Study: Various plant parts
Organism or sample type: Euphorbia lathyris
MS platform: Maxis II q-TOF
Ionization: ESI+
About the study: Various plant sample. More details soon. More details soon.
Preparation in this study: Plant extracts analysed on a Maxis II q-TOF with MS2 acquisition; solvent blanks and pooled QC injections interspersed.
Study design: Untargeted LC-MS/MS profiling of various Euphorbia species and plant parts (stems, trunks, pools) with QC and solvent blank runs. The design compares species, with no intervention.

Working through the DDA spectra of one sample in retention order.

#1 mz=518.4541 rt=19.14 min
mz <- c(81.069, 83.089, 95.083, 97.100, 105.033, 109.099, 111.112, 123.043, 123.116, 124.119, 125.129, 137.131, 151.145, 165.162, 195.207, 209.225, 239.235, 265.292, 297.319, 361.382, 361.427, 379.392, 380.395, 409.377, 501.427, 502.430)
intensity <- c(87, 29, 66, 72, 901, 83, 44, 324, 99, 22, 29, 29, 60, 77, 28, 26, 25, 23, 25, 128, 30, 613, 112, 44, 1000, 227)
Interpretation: Best ion formula, uncertain: C33H60NO3+. Estimated probability 0.55.
Annotated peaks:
  m/z 501.427 C33H57O3+ (loss of NH3)
  m/z 379.392 C26H51O+ (loss of C7H9NO2)
  m/z 361.382 C26H49+ (loss of C7H11NO3)
  m/z 165.162 C12H21+
  m/z 123.116 C9H15+
  m/z 123.043 C7H7O2+
  m/z 109.099 C8H13+
  m/z 105.033 C7H5O+
  m/z 97.100 C7H13+
  m/z 81.069 C6H9+

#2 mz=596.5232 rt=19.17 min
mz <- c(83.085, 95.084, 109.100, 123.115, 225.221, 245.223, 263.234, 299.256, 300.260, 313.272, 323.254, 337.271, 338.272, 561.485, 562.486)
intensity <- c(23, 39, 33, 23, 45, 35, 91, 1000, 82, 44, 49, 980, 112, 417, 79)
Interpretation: Head-group and chain ions give diacylglycerol: DG 15:0_18:2, C36H66O5, [M+NH4]+. Double-bond positions are not determined.
Annotated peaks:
  m/z 561.485 C36H65O4+ (loss of H2O + NH3)
  m/z 337.271 C21H37O3+
  m/z 323.254 C20H35O3+
  m/z 313.272 C19H37O3+
  m/z 299.256 C18H35O3+
  m/z 263.234 C18H31O+
  m/z 225.221 C15H29O+

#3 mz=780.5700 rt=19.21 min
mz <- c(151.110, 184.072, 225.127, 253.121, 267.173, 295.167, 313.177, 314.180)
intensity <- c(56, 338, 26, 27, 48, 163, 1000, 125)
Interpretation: No confident match or formula.

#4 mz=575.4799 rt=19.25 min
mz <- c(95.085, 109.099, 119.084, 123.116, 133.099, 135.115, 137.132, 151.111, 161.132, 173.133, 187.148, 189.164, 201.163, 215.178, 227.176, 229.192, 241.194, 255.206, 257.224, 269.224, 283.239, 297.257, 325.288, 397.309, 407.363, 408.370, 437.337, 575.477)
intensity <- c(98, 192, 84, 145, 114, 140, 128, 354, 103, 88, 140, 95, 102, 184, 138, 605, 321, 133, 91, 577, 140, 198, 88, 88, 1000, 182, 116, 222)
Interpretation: The ion is C40H63O2+. Estimated probability 0.91.
Annotated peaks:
  m/z 575.477 C40H63O2+ (precursor)
  m/z 437.337 C30H45O2+ (loss of C10H18)
  m/z 407.363 C30H47+ (loss of C10H16O2)
  m/z 397.309 C27H41O2+ (loss of C13H22)
  m/z 325.288 C24H37+
  m/z 297.257 C22H33+
  m/z 283.239 C21H31+
  m/z 269.224 C20H29+
  m/z 257.224 C19H29+
  m/z 241.194 C18H25+
  m/z 229.192 C17H25+
  m/z 215.178 C16H23+
  m/z 201.163 C15H21+
  m/z 187.148 C14H19+
  m/z 151.111 C10H15O+
  m/z 137.132 C10H17+
  m/z 135.115 C10H15+
  m/z 123.116 C9H15+
  m/z 95.085 C7H11+

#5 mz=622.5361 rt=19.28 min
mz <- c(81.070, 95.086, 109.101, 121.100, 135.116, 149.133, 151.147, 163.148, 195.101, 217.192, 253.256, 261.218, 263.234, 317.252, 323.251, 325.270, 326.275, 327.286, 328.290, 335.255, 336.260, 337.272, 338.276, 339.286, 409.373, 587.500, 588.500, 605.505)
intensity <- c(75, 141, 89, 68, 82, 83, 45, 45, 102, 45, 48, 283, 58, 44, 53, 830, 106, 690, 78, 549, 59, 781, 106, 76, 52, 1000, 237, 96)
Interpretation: diacylglycerol; DG 35:3; C38H68O5; [M+NH4]+. Sum composition; the individual chains are not resolved.
Annotated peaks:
  m/z 587.500 C38H67O4+ (loss of H2O + NH3)
  m/z 339.286 C21H39O3+
  m/z 337.272 C21H37O3+
  m/z 335.255 C21H35O3+
  m/z 327.286 C20H39O3+
  m/z 325.270 C20H37O3+
  m/z 263.234 C18H31O+
  m/z 195.101 C11H15O3+
  m/z 163.148 C12H19+
  m/z 151.147 C11H19+
  m/z 135.116 C10H15+
  m/z 109.101 C8H13+
  m/z 95.086 C7H11+
  m/z 81.070 C6H9+

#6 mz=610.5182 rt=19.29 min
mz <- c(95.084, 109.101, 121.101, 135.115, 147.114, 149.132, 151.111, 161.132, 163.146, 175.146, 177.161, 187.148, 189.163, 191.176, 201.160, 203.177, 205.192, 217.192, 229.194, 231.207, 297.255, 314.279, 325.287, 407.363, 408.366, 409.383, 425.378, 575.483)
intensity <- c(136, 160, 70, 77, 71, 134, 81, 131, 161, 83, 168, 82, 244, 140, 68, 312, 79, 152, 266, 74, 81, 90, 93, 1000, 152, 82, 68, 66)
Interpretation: Ion C40H68NO3+, likely [M+NH4]+ of C40H64O3; structure open. Estimated probability 0.90.
Annotated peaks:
  m/z 575.483 C40H63O2+ (loss of H2O + NH3)
  m/z 425.378 C30H49O+ (loss of C10H19NO2)
  m/z 407.363 C30H47+
  m/z 325.287 C24H37+
  m/z 297.255 C22H33+
  m/z 229.194 C17H25+
  m/z 203.177 C15H23+
  m/z 189.163 C14H21+
  m/z 175.146 C13H19+
  m/z 163.146 C12H19+
  m/z 151.111 C10H15O+
  m/z 135.115 C10H15+
  m/z 109.101 C8H13+
  m/z 95.084 C7H11+

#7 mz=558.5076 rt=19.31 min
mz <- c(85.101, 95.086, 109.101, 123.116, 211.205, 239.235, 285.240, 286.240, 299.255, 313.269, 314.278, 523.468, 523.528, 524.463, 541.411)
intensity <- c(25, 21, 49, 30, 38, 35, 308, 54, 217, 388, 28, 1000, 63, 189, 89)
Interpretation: Fragments are those of a diacylglycerol. Mass fits DG 30:0, C33H64O5, as [M+NH4]+. Only the total of carbons and double bonds is known.
Annotated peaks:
  m/z 524.463 C32H62NO4+ (loss of CH6O)
  m/z 523.468 C33H63O4+ (loss of H2O + NH3)
  m/z 299.255 C18H35O3+
  m/z 285.240 C17H33O3+
  m/z 109.101 C8H13+

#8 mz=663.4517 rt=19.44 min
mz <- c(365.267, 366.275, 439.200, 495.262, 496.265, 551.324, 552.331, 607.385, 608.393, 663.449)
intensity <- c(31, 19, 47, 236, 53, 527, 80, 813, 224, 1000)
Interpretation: The ion is C42H64O4P+. Likely class: Organic phosphoric acids and derivatives. Estimated probability 0.99.
Annotated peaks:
  m/z 663.449 C42H64O4P+ (precursor)
  m/z 608.393 C38H57O4P+•
  m/z 607.385 C38H56O4P+ (loss of C4H8)
  m/z 551.324 C34H48O4P+ (loss of C8H16)
  m/z 495.262 C30H40O4P+ (loss of C12H24)
  m/z 439.200 C26H32O4P+

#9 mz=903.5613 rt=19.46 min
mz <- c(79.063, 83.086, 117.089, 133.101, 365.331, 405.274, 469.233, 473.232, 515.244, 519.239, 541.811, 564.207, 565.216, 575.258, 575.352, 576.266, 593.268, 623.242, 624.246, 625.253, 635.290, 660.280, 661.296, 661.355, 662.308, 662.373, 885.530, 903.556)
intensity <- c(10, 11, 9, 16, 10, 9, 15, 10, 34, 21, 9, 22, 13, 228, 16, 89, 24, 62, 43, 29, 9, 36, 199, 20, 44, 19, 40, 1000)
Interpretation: No annotation.

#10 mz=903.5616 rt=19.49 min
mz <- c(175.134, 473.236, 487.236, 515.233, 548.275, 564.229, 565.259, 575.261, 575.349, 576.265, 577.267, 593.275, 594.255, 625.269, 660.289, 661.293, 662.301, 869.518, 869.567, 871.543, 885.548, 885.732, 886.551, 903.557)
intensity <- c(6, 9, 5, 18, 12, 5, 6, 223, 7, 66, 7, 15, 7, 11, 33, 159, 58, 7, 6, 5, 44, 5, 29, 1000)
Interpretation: No annotation.

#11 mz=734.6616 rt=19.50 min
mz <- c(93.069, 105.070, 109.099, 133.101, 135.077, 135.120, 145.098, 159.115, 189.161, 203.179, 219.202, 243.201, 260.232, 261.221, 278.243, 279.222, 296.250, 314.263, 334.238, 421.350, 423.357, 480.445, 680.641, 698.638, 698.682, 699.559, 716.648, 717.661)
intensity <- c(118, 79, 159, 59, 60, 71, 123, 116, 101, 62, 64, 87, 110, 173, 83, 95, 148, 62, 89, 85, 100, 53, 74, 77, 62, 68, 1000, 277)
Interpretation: The ion is C46H88NO5+. Estimated probability 0.94.
Annotated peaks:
  m/z 717.661 C46H87NO4+•
  m/z 716.648 C46H86NO4+ (loss of H2O)
  m/z 698.638 C46H84NO3+ (loss of 2 H2O)
  m/z 296.250 C22H32+•
  m/z 261.221 C18H29O+
  m/z 203.179 C15H23+
  m/z 159.115 C12H15+
  m/z 105.070 C8H9+
  m/z 93.069 C7H9+
Structure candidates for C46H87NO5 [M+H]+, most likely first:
  CCCCCCC=CCCCCCCCC(=O)OCCCCCCCCCCCCCCC(=O)NC(CO)C(O)C=CCCCCCCCCCC 0.13
  none of these 0.87

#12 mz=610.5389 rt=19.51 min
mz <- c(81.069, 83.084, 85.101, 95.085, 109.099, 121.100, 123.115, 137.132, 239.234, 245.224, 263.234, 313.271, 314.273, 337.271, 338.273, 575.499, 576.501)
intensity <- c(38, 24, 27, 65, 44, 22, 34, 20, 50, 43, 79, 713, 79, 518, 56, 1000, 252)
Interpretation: [M+NH4]+ of DG 16:0_18:2, C37H68O5 (rule-based lipid annotation). Chain lengths come from the fragments; sn-positions and double-bond positions are open.
Annotated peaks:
  m/z 575.499 C37H67O4+ (loss of H2O + NH3)
  m/z 337.271 C21H37O3+
  m/z 313.271 C19H37O3+
  m/z 263.234 C18H31O+
  m/z 245.224 C18H29+
  m/z 239.234 C16H31O+
  m/z 95.085 C7H11+

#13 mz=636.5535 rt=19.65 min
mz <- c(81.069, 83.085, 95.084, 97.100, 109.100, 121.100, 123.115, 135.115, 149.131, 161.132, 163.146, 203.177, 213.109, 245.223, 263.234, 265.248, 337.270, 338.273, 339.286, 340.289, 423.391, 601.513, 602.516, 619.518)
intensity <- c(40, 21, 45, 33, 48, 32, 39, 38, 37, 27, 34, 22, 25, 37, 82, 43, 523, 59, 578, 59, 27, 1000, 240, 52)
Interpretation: Head-group and chain ions give diacylglycerol: DG 18:1_18:2, C39H70O5, [M+NH4]+.
Annotated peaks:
  m/z 601.513 C39H69O4+ (loss of H2O + NH3)
  m/z 339.286 C21H39O3+
  m/z 337.270 C21H37O3+
  m/z 109.100 C8H13+

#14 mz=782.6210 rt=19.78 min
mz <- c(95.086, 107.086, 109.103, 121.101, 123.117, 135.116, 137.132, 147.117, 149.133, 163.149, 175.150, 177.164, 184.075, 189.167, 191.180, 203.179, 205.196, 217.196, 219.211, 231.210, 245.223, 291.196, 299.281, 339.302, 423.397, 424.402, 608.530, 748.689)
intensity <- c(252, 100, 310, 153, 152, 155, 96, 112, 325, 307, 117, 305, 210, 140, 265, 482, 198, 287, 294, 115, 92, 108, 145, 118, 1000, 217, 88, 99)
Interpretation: The ion is C49H84NO6+. Estimated probability 0.97.
Annotated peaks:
  m/z 423.397 C31H51+
  m/z 339.302 C25H39+
  m/z 291.196 C21H25N+•
  m/z 231.210 C17H27+
  m/z 219.211 C16H27+
  m/z 203.179 C15H23+
  m/z 184.075 C12H10NO+
  m/z 147.117 C11H15+
  m/z 137.132 C10H17+
  m/z 135.116 C10H15+
  m/z 123.117 C9H15+
  m/z 95.086 C7H11+

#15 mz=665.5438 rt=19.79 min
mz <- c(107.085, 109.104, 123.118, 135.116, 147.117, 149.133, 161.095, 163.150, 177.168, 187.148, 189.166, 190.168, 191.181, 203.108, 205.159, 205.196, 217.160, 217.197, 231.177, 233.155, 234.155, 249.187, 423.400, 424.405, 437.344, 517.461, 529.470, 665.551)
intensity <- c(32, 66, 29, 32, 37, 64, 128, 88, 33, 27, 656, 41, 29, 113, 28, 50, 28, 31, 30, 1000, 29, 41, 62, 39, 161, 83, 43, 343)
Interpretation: Unassigned.

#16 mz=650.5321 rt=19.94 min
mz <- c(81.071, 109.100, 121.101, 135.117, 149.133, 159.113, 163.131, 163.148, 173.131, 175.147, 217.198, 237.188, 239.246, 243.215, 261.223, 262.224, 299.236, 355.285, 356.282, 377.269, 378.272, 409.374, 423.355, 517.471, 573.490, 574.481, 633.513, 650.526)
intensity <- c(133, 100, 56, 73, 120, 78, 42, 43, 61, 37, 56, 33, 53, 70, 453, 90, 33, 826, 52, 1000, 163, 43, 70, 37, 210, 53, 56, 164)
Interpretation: The ion is C39H72NO6+. Likely class: Glycerolipids. Estimated probability 1.00.
Annotated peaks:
  m/z 650.526 C39H72NO6+ (precursor)
  m/z 574.481 C36H64NO4+ (loss of C3H8O2)
  m/z 377.269 C23H37O4+
  m/z 173.131 C13H17+
  m/z 163.148 C12H19+
  m/z 135.117 C10H15+
  m/z 109.100 C8H13+

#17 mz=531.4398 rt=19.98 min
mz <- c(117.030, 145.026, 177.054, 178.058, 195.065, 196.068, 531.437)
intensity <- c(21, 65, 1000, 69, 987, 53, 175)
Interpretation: The ion is C34H59O4+. Likely class: Cinnamic acids and derivatives. Estimated probability 0.99.
Annotated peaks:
  m/z 531.437 C34H59O4+ (precursor)
  m/z 195.065 C10H11O4+
  m/z 177.054 C10H9O3+
